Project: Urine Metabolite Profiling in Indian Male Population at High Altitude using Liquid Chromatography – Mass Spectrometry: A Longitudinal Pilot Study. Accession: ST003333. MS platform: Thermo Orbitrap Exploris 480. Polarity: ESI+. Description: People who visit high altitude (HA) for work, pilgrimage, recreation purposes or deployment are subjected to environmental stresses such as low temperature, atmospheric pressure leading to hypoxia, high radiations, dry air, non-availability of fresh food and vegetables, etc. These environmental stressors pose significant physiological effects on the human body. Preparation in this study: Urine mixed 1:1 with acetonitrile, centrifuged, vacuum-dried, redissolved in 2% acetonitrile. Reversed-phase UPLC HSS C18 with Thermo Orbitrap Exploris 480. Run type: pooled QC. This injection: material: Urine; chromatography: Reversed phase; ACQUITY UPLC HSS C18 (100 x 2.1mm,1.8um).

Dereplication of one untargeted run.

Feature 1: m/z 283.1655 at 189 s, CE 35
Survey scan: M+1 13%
100.0757 <1.000> = C5H10NO+
101.0790 <0.042>
151.0616 <0.101>
169.1336 <0.394> = C9H17N2O+
170.1372 <0.030>
266.1389 <0.037>
283.1655 <0.158> = precursor
Annotation: Ion formula C14H23N2O4+; adduct and structure open.

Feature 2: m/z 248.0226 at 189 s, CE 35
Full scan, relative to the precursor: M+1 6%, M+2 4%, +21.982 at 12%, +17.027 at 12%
61.0396 <0.020>
72.0808 <0.024>
85.0648 <0.037>
108.0444 <0.074> = C6H6NO+
125.0472 <0.033>
126.0550 <0.236> = C6H8NO2+
136.0619 <0.042>
167.0580 <0.039>
168.0656 <1.000> = C8H10NO3+
169.0691 <0.085>
248.0224 <0.071> = precursor
Annotation: C8H10NO6S+; most likely C8H9NO6S as [M+H]+. No structure assigned. Class: Organic sulfuric acids and derivatives.
Structure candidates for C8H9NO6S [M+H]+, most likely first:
- (5-acetamido-2-hydroxyphenyl) hydrogen sulfate, CC(=O)Nc1ccc(O)c(OS(=O)(=O)O)c1 30%
- CC(=O)Nc1ccc(OS(=O)(=O)O)c(O)c1 (in silico) 8%
- 4-(acetylamino)-3-hydroxyphenyl hydrogen sulfate, CC(=O)Nc1ccc(OS(=O)(=O)O)cc1O 5%
- something else 57%

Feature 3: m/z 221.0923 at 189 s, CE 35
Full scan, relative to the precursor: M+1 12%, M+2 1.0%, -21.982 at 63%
130.0652 <0.094> = C9H8N+
132.0446 <0.029>
157.0762 <0.044> = C10H9N2+
158.0601 <0.184> = C10H8NO+
159.0638 <0.023>
175.0866 <1.000> = C10H11N2O+
176.0903 <0.105>
204.0656 <0.036>
221.0922 <0.143> = precursor
Annotation: C11H13N2O3+; most likely C11H12N2O3 as [M+H]+. No structure assigned. Class: Indoles and derivatives.
Structure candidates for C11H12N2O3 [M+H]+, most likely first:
- Oxindolylalanine, NC(CC1C(=O)Nc2ccccc21)C(=O)O 53%
- O=C(O)C1CC2c3ccccc3NOC2N1 4%
- 2-(3-amino-2-oxo-3,4-dihydro-1H-quinolin-4-yl)acetic acid, NC1C(=O)Nc2ccccc2C1CC(=O)O 4%
- O=C(O)C1CC2(O)c3ccccc3NC2N1 3%
- something else 36%

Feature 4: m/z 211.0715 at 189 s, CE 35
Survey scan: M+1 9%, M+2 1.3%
70.0652 <0.061> = C4H8N+
86.0602 <0.028> = C4H8NO+
114.0551 <0.024>
126.0550 <0.013>
137.0234 <0.055> = C7H5O3+
165.0659 <0.616> = C8H9N2O2+
166.0694 <0.055>
167.0816 <0.014>
211.0714 <1.000> = precursor
Annotation: C9H11N2O4+; most likely C9H10N2O4 as [M+H]+. No structure assigned. Class: Carboxylic acids and derivatives.

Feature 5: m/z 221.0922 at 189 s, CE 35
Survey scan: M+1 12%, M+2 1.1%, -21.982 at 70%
130.0652 <0.095> = C9H8N+
132.0445 <0.040> = C8H6NO+
157.0761 <0.040> = C10H9N2+
158.0601 <0.202> = C10H8NO+
175.0866 <1.000> = C10H11N2O+
176.0902 <0.115>
204.0657 <0.038>
221.0923 <0.171> = precursor
Annotation: C11H13N2O3+; most likely C11H12N2O3 as [M+H]+. No structure assigned. Class: Indoles and derivatives.
Structure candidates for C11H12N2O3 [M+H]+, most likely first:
- Oxindolylalanine, NC(CC1C(=O)Nc2ccccc21)C(=O)O 53%
- O=C(O)C1CC2c3ccccc3NOC2N1 4%
- 2-(3-amino-2-oxo-3,4-dihydro-1H-quinolin-4-yl)acetic acid, NC1C(=O)Nc2ccccc2C1CC(=O)O 4%
- O=C(O)C1CC2(O)c3ccccc3NC2N1 3%
- something else 36%

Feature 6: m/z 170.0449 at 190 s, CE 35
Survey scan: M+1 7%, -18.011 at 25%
46.0652 <0.026>
89.0709 <0.039>
95.0128 <1.000> = C5H3O2+ (piece *C(=O)c1ccco1)
96.0162 <0.054>
100.0758 <0.027>
109.0760 <0.024>
124.0393 <0.552> = C6H6NO2+
124.0870 <0.122>
125.0426 <0.038>
125.0709 <0.032>
152.0343 <0.052> = C7H6NO3+
153.0660 <0.057>
170.0449 <0.036> = precursor
Annotation: Best structure, with high confidence: N-(2-furoyl)glycine, O=C(O)CNC(=O)c1ccco1 (C7H7NO4, [M+H]+). Class: Carboxylic acids and derivatives.
Structure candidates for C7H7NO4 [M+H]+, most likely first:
- N-(2-furoyl)glycine, O=C(O)CNC(=O)c1ccco1 95%
- something else 5%

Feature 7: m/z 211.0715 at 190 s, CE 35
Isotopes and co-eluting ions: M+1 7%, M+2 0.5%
70.0651 <0.079> = C4H8N+
86.0600 <0.038> = C4H8NO+
124.0869 <0.016>
137.0233 <0.165> = C7H5O3+
165.0659 <0.697> = C8H9N2O2+
166.0695 <0.064>
167.0813 <0.024>
194.0810 <0.021>
211.0714 <1.000> = precursor
Annotation: C9H11N2O4+; most likely C9H10N2O4 as [M+H]+. No structure assigned. Class: Carboxylic acids and derivatives.

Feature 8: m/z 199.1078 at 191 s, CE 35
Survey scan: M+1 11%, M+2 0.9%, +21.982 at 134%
74.0965 <0.024>
97.0648 <0.029>
100.0757 <0.029>
125.0599 <0.026>
139.0867 <0.157> = C7H11N2O+
140.0707 <1.000> = C7H10NO2+
141.0740 <0.088>
157.0972 <0.601> = C7H13N2O2+
158.1008 <0.047>
163.0869 <0.023>
181.0725 <0.024>
181.0972 <0.030>
199.1079 <0.155> = precursor
Annotation: C9H15N2O3+; most likely C9H14N2O3 as [M+H]+. No structure assigned.

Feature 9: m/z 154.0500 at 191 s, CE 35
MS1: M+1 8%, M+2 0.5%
81.0698 <0.007>
108.0446 <0.007> = C6H6NO+
109.0647 <0.012>
110.0600 <0.006> = C6H8NO+
126.0550 <0.008> = C6H8NO2+
127.0754 <0.023>
136.0393 <0.044> = C7H6NO2+
137.0600 <0.007>
154.0499 <1.000> = precursor
Annotation: C7H8NO3+; most likely C7H7NO3 as [M+H]+. No structure assigned.
Structure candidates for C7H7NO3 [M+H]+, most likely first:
- 5-Aminosalicylic acid, Nc1ccc(O)c(C(=O)O)c1 38%
- Iso-maleimycin, O=C1NC(=O)C2=C1CC(O)C2 7%
- 3-amino-4-hydroxybenzoic acid, Nc1cc(C(=O)O)ccc1O 3%
- something else 52%

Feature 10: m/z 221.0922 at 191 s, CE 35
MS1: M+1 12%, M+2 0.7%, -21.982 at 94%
130.0652 <0.097> = C9H8N+
132.0444 <0.040> = C8H6NO+
157.0760 <0.048> = C10H9N2+
158.0601 <0.214> = C10H8NO+
159.0637 <0.020>
175.0866 <1.000> = C10H11N2O+
176.0902 <0.105>
204.0655 <0.041> = C11H10NO3+
204.1019 <0.032>
221.0921 <0.155> = precursor
Annotation: C11H13N2O3+; most likely C11H12N2O3 as [M+H]+. No structure assigned. Class: Indoles and derivatives.
Structure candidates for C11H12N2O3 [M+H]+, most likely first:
- Oxindolylalanine, NC(CC1C(=O)Nc2ccccc21)C(=O)O 53%
- O=C(O)C1CC2c3ccccc3NOC2N1 4%
- 2-(3-amino-2-oxo-3,4-dihydro-1H-quinolin-4-yl)acetic acid, NC1C(=O)Nc2ccccc2C1CC(=O)O 4%
- O=C(O)C1CC2(O)c3ccccc3NC2N1 3%
- something else 36%

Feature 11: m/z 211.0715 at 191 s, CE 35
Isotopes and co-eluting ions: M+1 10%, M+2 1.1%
70.0651 <0.119> = C4H8N+
86.0601 <0.063> = C4H8NO+
87.0441 <0.020>
98.0601 <0.015>
114.0549 <0.021>
124.0870 <0.017>
126.0552 <0.024>
137.0233 <0.427> = C7H5O3+
165.0659 <0.683> = C8H9N2O2+
166.0693 <0.047>
167.0815 <0.016>
194.0812 <0.029>
211.0715 <1.000> = precursor
Annotation: C9H11N2O4+; most likely C9H10N2O4 as [M+H]+. No structure assigned. Class: Carboxylic acids and derivatives.

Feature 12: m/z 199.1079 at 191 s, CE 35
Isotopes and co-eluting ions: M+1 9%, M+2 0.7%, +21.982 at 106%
74.0964 <0.025>
97.0647 <0.021>
100.0759 <0.029>
112.0393 <0.023>
125.0598 <0.020>
139.0866 <0.168> = C7H11N2O+
140.0706 <1.000> = C7H10NO2+
141.0739 <0.081>
157.0972 <0.622> = C7H13N2O2+
158.1006 <0.057>
163.0867 <0.027>
171.0877 <0.026>
181.0725 <0.023>
181.0971 <0.038>
182.0815 <0.024>
199.1078 <0.172> = precursor
Annotation: C9H15N2O3+; most likely C9H14N2O3 as [M+H]+. No structure assigned.
